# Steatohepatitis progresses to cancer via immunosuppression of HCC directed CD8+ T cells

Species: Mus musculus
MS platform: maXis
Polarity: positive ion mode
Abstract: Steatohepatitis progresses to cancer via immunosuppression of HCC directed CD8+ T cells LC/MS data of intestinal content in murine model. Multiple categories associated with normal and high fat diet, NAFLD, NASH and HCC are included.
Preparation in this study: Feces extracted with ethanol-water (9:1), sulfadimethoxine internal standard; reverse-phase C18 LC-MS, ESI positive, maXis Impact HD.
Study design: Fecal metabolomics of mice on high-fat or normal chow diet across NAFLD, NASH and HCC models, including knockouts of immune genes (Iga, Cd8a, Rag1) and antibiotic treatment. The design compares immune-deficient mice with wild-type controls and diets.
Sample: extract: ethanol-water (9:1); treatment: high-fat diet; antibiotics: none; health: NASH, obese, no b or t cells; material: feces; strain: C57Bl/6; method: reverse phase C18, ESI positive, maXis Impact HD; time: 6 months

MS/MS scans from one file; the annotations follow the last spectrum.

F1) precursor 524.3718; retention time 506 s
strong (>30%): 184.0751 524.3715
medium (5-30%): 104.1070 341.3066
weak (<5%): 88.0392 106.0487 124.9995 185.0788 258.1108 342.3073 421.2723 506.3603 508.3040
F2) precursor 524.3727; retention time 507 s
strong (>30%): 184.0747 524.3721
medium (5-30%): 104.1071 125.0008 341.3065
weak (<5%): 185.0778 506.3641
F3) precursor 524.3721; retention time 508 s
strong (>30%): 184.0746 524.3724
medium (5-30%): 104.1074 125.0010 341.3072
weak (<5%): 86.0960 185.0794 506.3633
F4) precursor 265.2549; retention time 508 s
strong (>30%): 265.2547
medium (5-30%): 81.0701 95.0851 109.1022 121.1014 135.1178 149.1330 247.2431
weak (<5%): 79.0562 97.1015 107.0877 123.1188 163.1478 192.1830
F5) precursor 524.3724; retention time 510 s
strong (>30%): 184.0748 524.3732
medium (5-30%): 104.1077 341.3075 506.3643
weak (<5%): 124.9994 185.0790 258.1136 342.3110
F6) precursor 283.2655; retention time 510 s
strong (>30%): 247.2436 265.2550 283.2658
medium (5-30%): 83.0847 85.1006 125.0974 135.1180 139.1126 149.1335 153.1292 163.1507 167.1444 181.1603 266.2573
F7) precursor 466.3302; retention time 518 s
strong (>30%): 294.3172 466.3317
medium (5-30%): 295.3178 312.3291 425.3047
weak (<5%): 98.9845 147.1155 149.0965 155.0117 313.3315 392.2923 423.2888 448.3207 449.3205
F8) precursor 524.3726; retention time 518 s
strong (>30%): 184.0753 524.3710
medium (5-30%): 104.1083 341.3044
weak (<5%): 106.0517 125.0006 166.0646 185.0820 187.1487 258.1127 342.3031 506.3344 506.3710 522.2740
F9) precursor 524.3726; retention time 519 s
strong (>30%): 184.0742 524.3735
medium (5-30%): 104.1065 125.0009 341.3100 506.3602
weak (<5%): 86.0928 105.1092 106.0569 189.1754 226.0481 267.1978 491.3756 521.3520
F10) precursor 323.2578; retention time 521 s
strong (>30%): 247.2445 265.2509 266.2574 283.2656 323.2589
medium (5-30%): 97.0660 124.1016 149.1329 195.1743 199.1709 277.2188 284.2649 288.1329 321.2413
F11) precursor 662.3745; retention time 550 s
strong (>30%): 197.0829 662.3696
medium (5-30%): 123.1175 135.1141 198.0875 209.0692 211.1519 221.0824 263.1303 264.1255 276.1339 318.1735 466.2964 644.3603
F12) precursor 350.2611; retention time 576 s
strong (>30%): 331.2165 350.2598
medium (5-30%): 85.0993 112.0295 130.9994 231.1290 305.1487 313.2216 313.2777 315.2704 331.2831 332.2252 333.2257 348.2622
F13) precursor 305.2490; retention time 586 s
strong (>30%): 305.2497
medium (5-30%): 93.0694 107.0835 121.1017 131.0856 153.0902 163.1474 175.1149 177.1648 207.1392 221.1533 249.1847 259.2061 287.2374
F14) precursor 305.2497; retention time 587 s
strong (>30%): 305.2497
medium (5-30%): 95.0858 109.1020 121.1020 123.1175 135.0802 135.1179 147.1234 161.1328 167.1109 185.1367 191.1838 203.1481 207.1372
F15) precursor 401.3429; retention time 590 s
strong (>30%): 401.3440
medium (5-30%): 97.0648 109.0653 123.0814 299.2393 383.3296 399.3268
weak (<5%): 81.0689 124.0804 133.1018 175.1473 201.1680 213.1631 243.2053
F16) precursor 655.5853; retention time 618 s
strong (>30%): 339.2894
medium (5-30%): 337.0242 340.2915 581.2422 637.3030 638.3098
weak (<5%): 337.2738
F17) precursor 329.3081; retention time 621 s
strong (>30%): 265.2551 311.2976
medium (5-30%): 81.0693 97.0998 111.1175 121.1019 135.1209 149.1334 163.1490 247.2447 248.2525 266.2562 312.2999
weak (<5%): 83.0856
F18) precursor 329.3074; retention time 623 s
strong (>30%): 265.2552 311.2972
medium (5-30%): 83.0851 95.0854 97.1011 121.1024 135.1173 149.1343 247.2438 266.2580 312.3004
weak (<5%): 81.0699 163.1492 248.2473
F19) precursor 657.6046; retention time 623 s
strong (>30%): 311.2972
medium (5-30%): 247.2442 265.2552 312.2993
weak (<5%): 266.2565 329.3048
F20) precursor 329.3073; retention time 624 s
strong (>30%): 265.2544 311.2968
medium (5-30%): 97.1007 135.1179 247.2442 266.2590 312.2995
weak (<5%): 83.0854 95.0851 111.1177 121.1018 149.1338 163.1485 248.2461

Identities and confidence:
F1 (524.3718): lysophosphatidylcholine; LPC 18:0; C26H54NO7P; [M+H]+.
Peak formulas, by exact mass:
- 524.3715 C26H55NO7P+ precursor
- 506.3603 C26H53NO6P+ loss of H2O
- 341.3066 C21H41O3+ loss of C5H14NO4P
- 124.9995 C2H6O4P+
- 106.0487 C3H8NO3+
- 104.1070 C5H14NO+
- 88.0392 C3H6NO2+
F2 (524.3727): Fragments are those of a lysophosphatidylcholine. Mass fits LPC 18:0, C26H54NO7P, as [M+H]+. The spectrum gives chain length, not branching or attachment site.
Peak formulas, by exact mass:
- 524.3721 C26H55NO7P+ precursor
- 506.3641 C26H53NO6P+ loss of H2O
- 341.3065 C21H41O3+ loss of C5H14NO4P
- 125.0008 C2H6O4P+
- 104.1071 C5H14NO+
F3 (524.3721): [M+H]+ of LPC 18:0, C26H54NO7P (rule-based lipid annotation).
Peak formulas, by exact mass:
- 524.3724 C26H55NO7P+ precursor
- 506.3633 C26H53NO6P+ loss of H2O
- 125.0010 C2H6O4P+
- 104.1074 C5H14NO+
- 86.0960 C5H12N+
F4 (265.2549): Composition C18H33O+; not identified further. May be an in-source fragment of F6.
Peak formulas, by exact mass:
- 265.2547 C18H33O+ precursor
- 247.2431 C18H31+ loss of H2O
- 163.1478 C12H19+ loss of C6H14O
- 149.1330 C11H17+ loss of C7H16O
- 135.1178 C10H15+ loss of C8H18O
- 121.1014 C9H13+ loss of C9H20O
- 109.1022 C8H13+ loss of C10H20O
- 97.1015 C7H13+ loss of C11H20O
- 95.0851 C7H11+ loss of C11H22O
- 81.0701 C6H9+ loss of C12H24O
F5 (524.3724): LPC 18:0, C26H54NO7P, [M+H]+; lysophosphatidylcholine by its class-specific fragments.
Peak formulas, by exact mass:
- 524.3732 C26H55NO7P+ precursor
- 506.3643 C26H53NO6P+ loss of H2O
- 124.9994 C2H6O4P+
- 104.1077 C5H14NO+
F6 (283.2655): Composition C18H35O2+; not identified further.
Peak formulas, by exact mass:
- 283.2658 C18H35O2+ precursor
- 265.2550 C18H33O+ loss of H2O
- 247.2436 C18H31+ loss of 2 H2O
- 181.1603 C12H21O+ loss of C6H14O
- 167.1444 C11H19O+ loss of C7H16O
- 149.1335 C11H17+ loss of C7H18O2
- 139.1126 C9H15O+ loss of C9H20O
- 135.1180 C10H15+ loss of C8H20O2
- 125.0974 C8H13O+ loss of C10H22O
- 85.1006 C6H13+ loss of C12H22O2
- 83.0847 C6H11+
F7 (466.3302): Likely formula C23H48NO6P ([M+H]+, ion C23H49NO6P+). Class: Glycerophospholipids.
Peak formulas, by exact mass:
- 466.3317 C23H49NO6P+ precursor
- 448.3207 C23H47NO5P+ loss of H2O
- 425.3047 C21H46O6P+ loss of C2H3N
- 423.2888 C21H44O6P+ loss of C2H5N
- 392.2923 C20H43NO4P+ loss of C3H6O2
- 312.3291 C20H42NO+ loss of C3H7O5P
- 294.3172 C20H40N+ loss of C3H9O6P
- 98.9845 H4O4P+
Chance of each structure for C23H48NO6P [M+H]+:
- CCCCCCCCC=CCCCCCCCCNCCOP(=O)(O)OCC(O)CO (in silico) (0.09)
- other (0.91)
F8 (524.3726): Level 3: LPC 18:0 | C26H54NO7P | [M+H]+. The spectrum gives chain length, not branching or attachment site.
Peak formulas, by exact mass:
- 524.3710 C26H55NO7P+ precursor
- 342.3031 C20H40NO3+ loss of C6H15O4P
- 341.3044 C21H41O3+ loss of C5H14NO4P
- 184.0753 C12H10NO+
- 166.0646 C12H8N+
- 125.0006 C2H6O4P+
- 104.1083 C5H14NO+
F9 (524.3726): Lipid: LPC 18:0 (C26H54NO7P, [M+H]+).
Peak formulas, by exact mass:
- 524.3735 C26H55NO7P+ precursor
- 506.3602 C26H53NO6P+ loss of H2O
- 125.0009 C2H6O4P+
- 104.1065 C5H14NO+
F10 (323.2578): Composition C20H35O3+; not identified further.
Peak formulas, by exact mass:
- 323.2589 C20H35O3+ precursor
- 277.2188 C18H29O2+ loss of C2H6O
- 265.2509 C18H33O+ loss of C2H2O2
- 247.2445 C18H31+ loss of C2H4O3
- 199.1709 C12H23O2+ loss of C8H12O
- 195.1743 C13H23O+ loss of C7H12O2
- 149.1329 C11H17+ loss of C9H18O3
- 97.0660 C6H9O+
F11 (662.3745): Unassigned.
F12 (350.2611): Unknown.
F13 (305.2490): Composition C20H33O2+; not identified further.
Peak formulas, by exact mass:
- 305.2497 C20H33O2+ precursor
- 287.2374 C20H31O+ loss of H2O
- 259.2061 C18H27O+ loss of C2H6O
- 249.1847 C16H25O2+ loss of C4H8
- 221.1533 C14H21O2+ loss of C6H12
- 207.1392 C13H19O2+ loss of C7H14
- 177.1648 C13H21+ loss of C7H12O2
- 163.1474 C12H19+ loss of C8H14O2
- 153.0902 C9H13O2+ loss of C11H20
- 131.0856 C10H11+ loss of C10H22O2
- 121.1017 C9H13+ loss of C11H20O2
- 93.0694 C7H9+
F14 (305.2497): Composition C20H33O2+; not identified further.
Peak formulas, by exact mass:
- 305.2497 C20H33O2+ precursor
- 207.1372 C13H19O2+ loss of C7H14
- 161.1328 C12H17+ loss of C8H16O2
- 135.1179 C10H15+ loss of C10H18O2
- 135.0802 C9H11O+ loss of C11H22O
- 123.1175 C9H15+ loss of C11H18O2
- 121.1020 C9H13+ loss of C11H20O2
- 109.1020 C8H13+ loss of C12H20O2
- 95.0858 C7H11+
F15 (401.3429): Composition C27H45O2+; not identified further.
Peak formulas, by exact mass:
- 401.3440 C27H45O2+ precursor
- 383.3296 C27H43O+ loss of H2O
- 299.2393 C21H31O+ loss of C6H14O
- 213.1631 C16H21+ loss of C11H24O2
- 175.1473 C13H19+
- 133.1018 C10H13+
- 123.0814 C8H11O+
- 109.0653 C7H9O+
- 97.0648 C6H9O+
- 81.0689 C6H9+
F16 (655.5853): Composition C38H80NaO6+; not identified further.
F17 (329.3081): Likely formula C20H40O3 ([M+H]+, ion C20H41O3+).
Peak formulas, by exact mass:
- 311.2976 C20H39O2+ loss of H2O
- 265.2551 C18H33O+ loss of C2H8O2
- 163.1490 C12H19+ loss of C8H22O3
- 149.1334 C11H17+ loss of C9H24O3
- 121.1019 C9H13+
- 111.1175 C8H15+
- 97.0998 C7H13+
- 83.0856 C6H11+
- 81.0693 C6H9+
Chance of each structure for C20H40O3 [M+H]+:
- ethyl 12-hydroxyoctadecanoate, CCCCCCC(O)CCCCCCCCCCC(=O)OCC (0.09)
- ethyl 10-hydroxyoctadecanoate, CCCCCCCCC(O)CCCCCCCCC(=O)OCC (0.07)
- ethyl 9-hydroxyoctadecanoate, CCCCCCCCCC(O)CCCCCCCC(=O)OCC (0.06)
- other (0.78)
F18 (329.3074): Likely formula C20H40O3 ([M+H]+, ion C20H41O3+). Class: Fatty Acyls.
Peak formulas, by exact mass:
- 311.2972 C20H39O2+ loss of H2O
- 265.2552 C18H33O+ loss of C2H8O2
- 247.2438 C18H31+ loss of C2H10O3
- 163.1492 C12H19+ loss of C8H22O3
- 135.1173 C10H15+ loss of C10H26O3
- 121.1024 C9H13+
- 97.1011 C7H13+
- 95.0854 C7H11+
- 83.0851 C6H11+
- 81.0699 C6H9+
Chance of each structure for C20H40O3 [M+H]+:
- ethyl 12-hydroxyoctadecanoate, CCCCCCC(O)CCCCCCCCCCC(=O)OCC (0.09)
- ethyl 10-hydroxyoctadecanoate, CCCCCCCCC(O)CCCCCCCCC(=O)OCC (0.07)
- ethyl 9-hydroxyoctadecanoate, CCCCCCCCCC(O)CCCCCCCC(=O)OCC (0.06)
- other (0.78)
F19 (657.6046): Composition C40H81O6+; not identified further.
Peak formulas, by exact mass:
- 329.3048 C20H41O3+
- 311.2972 C20H39O2+
- 265.2552 C18H33O+
- 247.2442 C18H31+
F20 (329.3073): Likely formula C20H40O3 ([M+H]+, ion C20H41O3+). Class: Fatty Acyls.
Peak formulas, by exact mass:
- 311.2968 C20H39O2+ loss of H2O
- 265.2544 C18H33O+ loss of C2H8O2
- 247.2442 C18H31+ loss of C2H10O3
- 149.1338 C11H17+ loss of C9H24O3
- 135.1179 C10H15+ loss of C10H26O3
- 121.1018 C9H13+
- 97.1007 C7H13+
- 83.0854 C6H11+
Chance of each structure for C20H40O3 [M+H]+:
- ethyl 12-hydroxyoctadecanoate, CCCCCCC(O)CCCCCCCCCCC(=O)OCC (0.09)
- ethyl 10-hydroxyoctadecanoate, CCCCCCCCC(O)CCCCCCCCC(=O)OCC (0.07)
- ethyl 9-hydroxyoctadecanoate, CCCCCCCCCC(O)CCCCCCCC(=O)OCC (0.06)
- other (0.78)
